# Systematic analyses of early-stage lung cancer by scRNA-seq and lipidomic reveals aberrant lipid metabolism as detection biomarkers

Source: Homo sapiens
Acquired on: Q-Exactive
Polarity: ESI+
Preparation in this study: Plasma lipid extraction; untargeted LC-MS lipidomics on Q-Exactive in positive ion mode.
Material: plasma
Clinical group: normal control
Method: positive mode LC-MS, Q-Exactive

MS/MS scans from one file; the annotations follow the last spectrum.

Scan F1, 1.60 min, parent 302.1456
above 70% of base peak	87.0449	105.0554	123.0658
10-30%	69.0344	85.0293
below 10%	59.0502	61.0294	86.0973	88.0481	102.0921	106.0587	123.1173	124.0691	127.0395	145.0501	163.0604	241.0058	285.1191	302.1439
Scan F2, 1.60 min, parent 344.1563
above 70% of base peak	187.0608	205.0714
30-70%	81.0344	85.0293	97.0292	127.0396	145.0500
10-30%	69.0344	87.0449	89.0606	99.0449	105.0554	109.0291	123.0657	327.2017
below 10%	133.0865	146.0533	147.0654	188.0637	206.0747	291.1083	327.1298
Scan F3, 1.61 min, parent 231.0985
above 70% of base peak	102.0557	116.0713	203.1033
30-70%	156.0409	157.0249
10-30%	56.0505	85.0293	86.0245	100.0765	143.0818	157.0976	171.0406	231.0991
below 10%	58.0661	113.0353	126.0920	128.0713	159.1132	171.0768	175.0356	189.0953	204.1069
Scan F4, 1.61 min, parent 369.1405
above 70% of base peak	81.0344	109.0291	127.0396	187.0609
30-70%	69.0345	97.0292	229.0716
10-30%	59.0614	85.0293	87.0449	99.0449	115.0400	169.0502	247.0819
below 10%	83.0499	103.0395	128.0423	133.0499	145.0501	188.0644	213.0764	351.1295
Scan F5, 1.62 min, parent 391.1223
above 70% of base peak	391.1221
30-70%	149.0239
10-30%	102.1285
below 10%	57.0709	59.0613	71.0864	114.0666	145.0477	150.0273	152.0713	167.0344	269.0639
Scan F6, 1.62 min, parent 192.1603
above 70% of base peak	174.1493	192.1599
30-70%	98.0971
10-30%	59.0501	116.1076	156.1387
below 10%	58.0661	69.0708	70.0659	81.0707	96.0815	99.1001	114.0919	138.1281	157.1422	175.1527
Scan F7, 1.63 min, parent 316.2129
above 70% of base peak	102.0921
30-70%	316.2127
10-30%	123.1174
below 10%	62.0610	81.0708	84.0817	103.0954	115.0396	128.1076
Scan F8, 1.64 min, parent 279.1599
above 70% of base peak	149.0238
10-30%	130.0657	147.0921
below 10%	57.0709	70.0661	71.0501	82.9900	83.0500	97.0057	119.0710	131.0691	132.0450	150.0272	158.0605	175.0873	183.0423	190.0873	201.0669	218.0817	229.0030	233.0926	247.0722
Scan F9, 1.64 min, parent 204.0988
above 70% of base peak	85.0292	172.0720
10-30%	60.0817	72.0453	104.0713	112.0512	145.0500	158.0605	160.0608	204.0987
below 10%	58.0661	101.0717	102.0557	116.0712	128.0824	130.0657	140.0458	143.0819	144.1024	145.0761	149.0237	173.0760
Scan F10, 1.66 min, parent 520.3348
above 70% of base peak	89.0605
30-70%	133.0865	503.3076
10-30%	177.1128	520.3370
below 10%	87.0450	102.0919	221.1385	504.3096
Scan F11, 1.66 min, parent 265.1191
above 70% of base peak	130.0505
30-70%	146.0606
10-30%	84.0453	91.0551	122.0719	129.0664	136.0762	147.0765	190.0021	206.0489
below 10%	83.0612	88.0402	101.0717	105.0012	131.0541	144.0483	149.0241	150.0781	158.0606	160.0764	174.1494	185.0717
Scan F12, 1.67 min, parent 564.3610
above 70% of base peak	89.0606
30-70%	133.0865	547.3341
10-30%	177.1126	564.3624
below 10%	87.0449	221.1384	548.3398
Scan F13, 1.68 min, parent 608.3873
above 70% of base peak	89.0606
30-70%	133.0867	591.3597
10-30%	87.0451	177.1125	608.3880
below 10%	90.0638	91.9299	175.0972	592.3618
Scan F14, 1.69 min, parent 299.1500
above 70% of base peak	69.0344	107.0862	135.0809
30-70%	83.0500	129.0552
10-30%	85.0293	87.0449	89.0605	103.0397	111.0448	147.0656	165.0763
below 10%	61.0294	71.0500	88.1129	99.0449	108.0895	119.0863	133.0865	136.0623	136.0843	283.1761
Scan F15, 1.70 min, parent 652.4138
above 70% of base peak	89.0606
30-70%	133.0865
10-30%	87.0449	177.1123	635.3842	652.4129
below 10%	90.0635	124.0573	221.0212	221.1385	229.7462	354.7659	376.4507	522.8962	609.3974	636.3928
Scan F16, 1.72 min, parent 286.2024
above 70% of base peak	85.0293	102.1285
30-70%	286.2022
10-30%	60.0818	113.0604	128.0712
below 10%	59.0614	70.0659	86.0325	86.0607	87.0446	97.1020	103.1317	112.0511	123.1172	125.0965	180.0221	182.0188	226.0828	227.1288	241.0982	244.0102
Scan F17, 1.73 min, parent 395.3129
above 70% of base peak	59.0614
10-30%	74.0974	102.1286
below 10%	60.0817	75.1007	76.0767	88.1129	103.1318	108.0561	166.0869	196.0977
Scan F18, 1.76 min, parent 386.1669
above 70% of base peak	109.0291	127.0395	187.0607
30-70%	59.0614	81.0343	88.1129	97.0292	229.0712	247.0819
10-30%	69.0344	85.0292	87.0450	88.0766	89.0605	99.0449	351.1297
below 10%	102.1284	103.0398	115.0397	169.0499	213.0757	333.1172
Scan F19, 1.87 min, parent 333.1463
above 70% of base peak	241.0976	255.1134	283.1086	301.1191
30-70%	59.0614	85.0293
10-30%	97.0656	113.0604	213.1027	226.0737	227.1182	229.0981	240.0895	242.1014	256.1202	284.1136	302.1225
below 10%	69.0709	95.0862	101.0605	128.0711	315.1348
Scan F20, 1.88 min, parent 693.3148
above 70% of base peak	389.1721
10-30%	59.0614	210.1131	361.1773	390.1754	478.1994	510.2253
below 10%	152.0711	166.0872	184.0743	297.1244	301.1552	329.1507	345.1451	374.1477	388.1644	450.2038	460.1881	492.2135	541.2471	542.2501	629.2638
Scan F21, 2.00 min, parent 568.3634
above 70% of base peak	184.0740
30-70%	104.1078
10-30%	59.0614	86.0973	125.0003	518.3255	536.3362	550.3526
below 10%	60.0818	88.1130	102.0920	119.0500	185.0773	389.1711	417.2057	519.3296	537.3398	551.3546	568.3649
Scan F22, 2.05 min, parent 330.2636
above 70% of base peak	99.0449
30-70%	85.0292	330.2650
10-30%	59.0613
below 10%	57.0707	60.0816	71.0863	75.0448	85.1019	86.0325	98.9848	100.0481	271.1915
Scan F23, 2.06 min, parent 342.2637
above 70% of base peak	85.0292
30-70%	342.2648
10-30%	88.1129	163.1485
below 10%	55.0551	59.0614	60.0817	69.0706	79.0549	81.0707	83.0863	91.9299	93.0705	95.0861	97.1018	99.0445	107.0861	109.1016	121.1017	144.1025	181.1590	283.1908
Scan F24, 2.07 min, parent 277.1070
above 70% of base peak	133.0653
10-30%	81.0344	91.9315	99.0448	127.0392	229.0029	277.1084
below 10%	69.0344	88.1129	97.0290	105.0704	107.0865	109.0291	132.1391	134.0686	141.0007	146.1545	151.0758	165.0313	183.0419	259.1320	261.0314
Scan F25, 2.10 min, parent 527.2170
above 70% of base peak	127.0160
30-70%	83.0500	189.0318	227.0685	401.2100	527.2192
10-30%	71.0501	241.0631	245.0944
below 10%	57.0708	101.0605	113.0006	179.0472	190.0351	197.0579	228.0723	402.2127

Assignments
F1 (302.1456): C10H24NO9+; most likely C10H20O9 as [M+NH4]+. No structure assigned.
Assigned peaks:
302.1439 C10H24NO9+ precursor
163.0604 C6H11O5+
145.0501 C6H9O4+
127.0395 C6H7O3+
123.0658 C4H11O4+
105.0554 C4H9O3+
87.0449 C4H7O2+
85.0293 C4H5O2+
69.0344 C4H5O+
61.0294 C2H5O2+
Ranked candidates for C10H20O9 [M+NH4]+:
OCC(O)C(CO)OC1OC(CO)C(O)C(O)C1O, p=10%
1-o-beta-d-mannopyranosyl-d-erythritol, OCC(O)C(O)COC1OC(CO)C(O)C(O)C1O, p=9%
OCC(O)C(O)COC1(CO)OC(CO)C(O)C1O, p=6%
other, p=75%
F2 (344.1563): C12H26NO10+; most likely C12H22O10 as [M+NH4]+. No structure assigned.
Assigned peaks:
291.1083 C12H19O8+ loss of 2 H2O + NH3
187.0608 C8H11O5+
145.0500 C6H9O4+
133.0865 C6H13O3+
127.0396 C6H7O3+
123.0657 C4H11O4+
109.0291 C6H5O2+
105.0554 C4H9O3+
99.0449 C5H7O2+
97.0292 C5H5O2+
89.0606 C4H9O2+
87.0449 C4H7O2+
85.0293 C4H5O2+
81.0344 C5H5O+
69.0344 C4H5O+
F3 (231.0985): C9H15N2O5+; most likely C9H14N2O5 as [M+H]+. No structure assigned. Likely class: Carboxylic acids and derivatives.
Assigned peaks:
231.0991 C9H15N2O5+ precursor
203.1033 C8H15N2O4+ loss of CO
175.0356 C5H7N2O5+ loss of C4H8
171.0768 C7H11N2O3+ loss of C2H4O2
171.0406 C6H7N2O4+ loss of C3H8O
159.1132 C7H15N2O2+ loss of C2O3
157.0976 C7H13N2O2+ loss of C2H2O3
157.0249 C5H5N2O4+ loss of C4H10O
143.0818 C6H11N2O2+ loss of C3H4O3
128.0713 C6H10NO2+
126.0920 C7H12NO+
116.0713 C5H10NO2+
113.0353 C4H5N2O2+
102.0557 C4H8NO2+
100.0765 C5H10NO+
86.0245 C3H4NO2+
85.0293 C4H5O2+
58.0661 C3H8N+
56.0505 C3H6N+
F4 (369.1405): C14H25O11+; most likely C14H24O11 as [M+H]+. No structure assigned.
Assigned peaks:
351.1295 C14H23O10+ loss of H2O
247.0819 C10H15O7+
187.0609 C8H11O5+
169.0502 C8H9O4+
145.0501 C6H9O4+
133.0499 C5H9O4+
127.0396 C6H7O3+
115.0400 C5H7O3+
109.0291 C6H5O2+
103.0395 C4H7O3+
99.0449 C5H7O2+
97.0292 C5H5O2+
87.0449 C4H7O2+
85.0293 C4H5O2+
81.0344 C5H5O+
69.0345 C4H5O+
F5 (391.1223): C14H24NaO11+; most likely C14H24O11 as [M+Na]+. No structure assigned. This ion alone may not settle the call.
Assigned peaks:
391.1221 C14H24NaO11+ precursor
269.0639 C10H14NaO7+
167.0344 C8H7O4+
149.0239 C8H5O3+
145.0477 C4H10NaO4+
71.0864 C5H11+
57.0709 C4H9+
F6 (192.1603): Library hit: Triisopropanolamine; C9H21NO3; [M+H]+; C(C(C)O)N(CC(C)O)CC(C)O.
Assigned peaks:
192.1599 C9H22NO3+ precursor
174.1493 C9H20NO2+ loss of H2O
156.1387 C9H18NO+ loss of 2 H2O
138.1281 C9H16N+ loss of 3 H2O
116.1076 C6H14NO+ loss of C3H8O2
114.0919 C6H12NO+ loss of C3H10O2
98.0971 C6H12N+ loss of C3H10O3
96.0815 C6H10N+ loss of C3H12O3
81.0707 C6H9+
59.0501 C3H7O+
F7 (316.2129): C16H30NO5+; most likely C16H29NO5 as [M+H]+. No structure assigned. Likely class: Fatty Acyls.
Assigned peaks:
316.2127 C16H30NO5+ precursor
128.1076 C7H14NO+
123.1174 C9H15+
115.0396 C5H7O3+
102.0921 C5H12NO+
84.0817 C5H10N+
81.0708 C6H9+
62.0610 C2H8NO+
Ranked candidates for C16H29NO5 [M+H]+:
COC(=O)CCC(=O)OCCN1C(C)(C)CC(O)CC1(C)C, p=11%
CC1(C)CC(OC(=O)CCCC(=O)O)CC(C)(C)N1CCO (in silico), p=3%
COC(=O)CCC(=O)OC1CC(C)(C)N(CCO)C(C)(C)C1 (in silico), p=3%
other, p=83%
F8 (279.1599): C16H23O4+; most likely C16H22O4 as [M+H]+. No structure assigned. Likely class: Benzene and substituted derivatives.
Assigned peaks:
149.0238 C8H5O3+
83.0500 C5H7O+
57.0709 C4H9+
Ranked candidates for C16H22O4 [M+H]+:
Dibutyl phthalate, CCCCOC(=O)c1ccccc1C(=O)OCCCC, p=30%
Diisobutyl phthalate, CC(C)COC(=O)c1ccccc1C(=O)OCC(C)C, p=8%
Butyl isobutyl phthalate, CCCCOC(=O)c1ccccc1C(=O)OCC(C)C, p=4%
other, p=58%
F9 (204.0988): Composition C7H14N3O4+; not identified further. Likely class: Carboxylic acids and derivatives.
Assigned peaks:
204.0987 C7H14N3O4+ precursor
172.0720 C6H10N3O3+ loss of CH4O
160.0608 C6H10NO4+ loss of CH4N2
145.0500 C6H9O4+ loss of CH5N3
143.0819 C6H11N2O2+ loss of CH3NO2
140.0458 C5H6N3O2+ loss of C2H8O2
112.0512 C4H6N3O+ loss of C3H8O3
104.0713 C4H10NO2+
102.0557 C4H8NO2+
101.0717 C4H9N2O+
85.0292 C4H5O2+
72.0453 C3H6NO+
60.0817 C3H10N+
58.0661 C3H8N+
F10 (520.3348): Tentative: undecaethylene glycol (C22H46O12, [M+NH4]+), OCCOCCOCCOCCOCCOCCOCCOCCOCCOCCOCCO, or a close isomer. Compound class: Organic oxygen compounds > Organooxygen compounds.
Assigned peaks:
520.3370 C22H50NO12+ precursor
503.3076 C22H47O12+ loss of NH3
221.1385 C10H21O5+
177.1128 C8H17O4+
133.0865 C6H13O3+
89.0605 C4H9O2+
87.0450 C4H7O2+
F11 (265.1191): Level 3: C13H16N2O4 | [M+H]+ | Phenylacetylglutamine or isomer | NC(=O)CCC(NC(=O)Cc1ccccc1)C(=O)O. Class: Organic acids and derivatives > Carboxylic acids and derivatives.
Assigned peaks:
147.0765 C5H11N2O3+
136.0762 C8H10NO+
130.0505 C5H8NO3+
129.0664 C5H9N2O2+
101.0717 C4H9N2O+
91.0551 C7H7+
84.0453 C4H6NO+
83.0612 C4H7N2+
F12 (564.3610): dodecaethylene glycol, C24H50O13, [M+NH4]+, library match (level 2). SMILES C(COCCOCCOCCOCCOCCO)OCCOCCOCCOCCOCCOCCO. (Organooxygen compounds).
Assigned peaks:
564.3624 C24H54NO13+ precursor
547.3341 C24H51O13+ loss of NH3
221.1384 C10H21O5+ (piece *CCOCCOCCOCCOCCO)
177.1126 C8H17O4+ (piece *CCOCCOCCOCCO)
133.0865 C6H13O3+ (piece *CCOCCOCCO)
89.0606 C4H9O2+ (piece *CCOCCO)
87.0449 C4H7O2+
F13 (608.3873): Formula C26H54O14, ion [M+NH4]+. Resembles HO-PEG13-OH (OCCOCCOCCOCCOCCOCCOCCOCCOCCOCCOCCOCCOCCO) but not peak for peak; possibly an isomer.
Assigned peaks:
608.3880 C26H58NO14+ precursor
177.1125 C8H17O4+
133.0867 C6H13O3+
89.0606 C4H9O2+
87.0451 C4H7O2+
F14 (299.1500): C15H23O6+; most likely C15H22O6 as [M+H]+. No structure assigned.
Assigned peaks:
165.0763 C6H13O5+
147.0656 C6H11O4+
135.0809 C9H11O+
133.0865 C6H13O3+
129.0552 C6H9O3+
119.0863 C9H11+
111.0448 C6H7O2+
107.0862 C8H11+
103.0397 C4H7O3+
99.0449 C5H7O2+
89.0605 C4H9O2+
87.0449 C4H7O2+
85.0293 C4H5O2+
83.0500 C5H7O+
71.0500 C4H7O+
69.0344 C4H5O+
61.0294 C2H5O2+
Ranked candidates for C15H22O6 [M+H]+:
Cc1ccc(C2OCC(O)C(C(O)C(O)CO)O2)cc1C, p=14%
Cc1ccc(C2OC(CO)C(O)C(C(O)CO)O2)cc1C, p=11%
Cc1ccc(C2OCC(O)C(C(O)C(O)CO)O2)c(C)c1, p=5%
other, p=70%
F15 (652.4138): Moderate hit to HO-PEG14-OH, OCCOCCOCCOCCOCCOCCOCCOCCOCCOCCOCCOCCOCCOCCO; C28H58O15 as [M+NH4]+. The formula is firmer than the structure.
Assigned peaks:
652.4129 C28H62NO15+ precursor
221.1385 C10H21O5+
177.1123 C8H17O4+
133.0865 C6H13O3+
89.0606 C4H9O2+
87.0449 C4H7O2+
F16 (286.2024): Lipid: CAR 8:1 (C15H27NO4, [M+H]+).
Assigned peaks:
286.2022 C15H28NO4+ precursor
227.1288 C12H19O4+ loss of C3H9N
128.0712 C6H10NO2+
113.0604 C6H9O2+
102.1285 C6H16N+
97.1020 C7H13+
86.0607 C4H8NO+
85.0293 C4H5O2+
60.0818 C3H10N+
F17 (395.3129): Composition C19H43N2O6+; not identified further. This ion alone may not settle the call.
Assigned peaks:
196.0977 C10H14NO3+
102.1286 C6H16N+
76.0767 C3H10NO+
74.0974 C4H12N+
59.0614 C2H7N2+
F18 (386.1669): Composition C14H28NO11+; not identified further.
Assigned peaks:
351.1297 C14H23O10+ loss of H2O + NH3
187.0607 C8H11O5+
169.0499 C8H9O4+
127.0395 C6H7O3+
115.0397 C5H7O3+
109.0291 C6H5O2+
103.0398 C4H7O3+
99.0449 C5H7O2+
97.0292 C5H5O2+
89.0605 C4H9O2+
87.0450 C4H7O2+
85.0292 C4H5O2+
81.0343 C5H5O+
69.0344 C4H5O+
F19 (333.1463): C17H21N2O5+; most likely C17H20N2O5 as [M+H]+. No structure assigned.
Assigned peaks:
315.1348 C17H19N2O4+ loss of H2O
301.1191 C16H17N2O4+ loss of CH4O
283.1086 C16H15N2O3+ loss of CH6O2
256.1202 C12H18NO5+ loss of C5H3N
255.1134 C15H15N2O2+ loss of C2H6O3
241.0976 C14H13N2O2+ loss of C3H8O3
240.0895 C11H14NO5+ loss of C6H7N
229.0981 C13H13N2O2+
227.1182 C14H15N2O+
226.0737 C10H12NO5+
213.1027 C13H13N2O+
128.0711 C6H10NO2+
113.0604 C6H9O2+
101.0605 C5H9O2+
97.0656 C6H9O+
95.0862 C7H11+
85.0293 C4H5O2+
69.0709 C5H9+
59.0614 C2H7N2+
F20 (693.3148): Unassigned.
F21 (568.3634): C27H55NO9P+; most likely C27H54NO9P as [M+H]+. No structure assigned. Likely class: Glycerophospholipids.
Assigned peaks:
568.3649 C27H55NO9P+ precursor
550.3526 C27H53NO8P+ loss of H2O
536.3362 C26H51NO8P+ loss of CH4O
518.3255 C26H49NO7P+ loss of CH6O2
125.0003 C2H6O4P+
104.1078 C5H14NO+
102.0920 C5H12NO+
88.1130 C5H14N+
86.0973 C5H12N+
60.0818 C3H10N+
Ranked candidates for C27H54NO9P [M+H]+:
COC(=O)CCCCCCCCCCCCCCCCC(=O)OCC(O)COP(=O)([O-])OCC[N+](C)(C)C (in silico), p=14%
other, p=86%
F22 (330.2636): CAR 11:0, C18H35NO4, [M+H]+; acylcarnitine by its class-specific fragments.
Assigned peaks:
330.2650 C18H36NO4+ precursor
271.1915 C15H27O4+ loss of C3H9N
99.0449 C5H7O2+
85.0292 C4H5O2+
75.0448 C3H7O2+
60.0816 C3H10N+
F23 (342.2637): Fragments are those of a acylcarnitine. Mass fits CAR 12:1, C19H35NO4, as [M+H]+.
Assigned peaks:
342.2648 C19H36NO4+ precursor
283.1908 C16H27O4+ loss of C3H9N
181.1590 C12H21O+
163.1485 C12H19+
121.1017 C9H13+
99.0445 C5H7O2+
97.1018 C7H13+
95.0861 C7H11+
88.1129 C5H14N+
85.0292 C4H5O2+
83.0863 C6H11+
81.0707 C6H9+
60.0817 C3H10N+
F24 (277.1070): Composition C15H17O5+; not identified further.
Assigned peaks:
277.1084 C15H17O5+ precursor
133.0653 C9H9O+
127.0392 C6H7O3+
109.0291 C6H5O2+
99.0448 C5H7O2+
81.0344 C5H5O+
F25 (527.2170): C22H41O10P2+; most likely C22H40O10P2 as [M+H]+. No structure assigned.
Assigned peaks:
527.2192 C22H41O10P2+ precursor
401.2100 C20H34O6P+
245.0944 C11H18O4P+
241.0631 C11H14O4P+
227.0685 C7H16O6P+
197.0579 C6H14O5P+
189.0318 C7H10O4P+
179.0472 C6H12O4P+
127.0160 C2H8O4P+
101.0605 C5H9O2+
83.0500 C5H7O+
71.0501 C4H7O+
Ranked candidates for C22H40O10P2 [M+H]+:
COP(=O)(OC)OCC(CO)(CO)COP(=O)(OC)Oc1ccc(C(C)(C)C)cc1C(C)(C)C (in silico), p=13%
COP(=O)(OC)OCC(CO)(CO)COP(=O)(OC)Oc1c(C(C)(C)C)cccc1C(C)(C)C (in silico), p=4%
other, p=83%
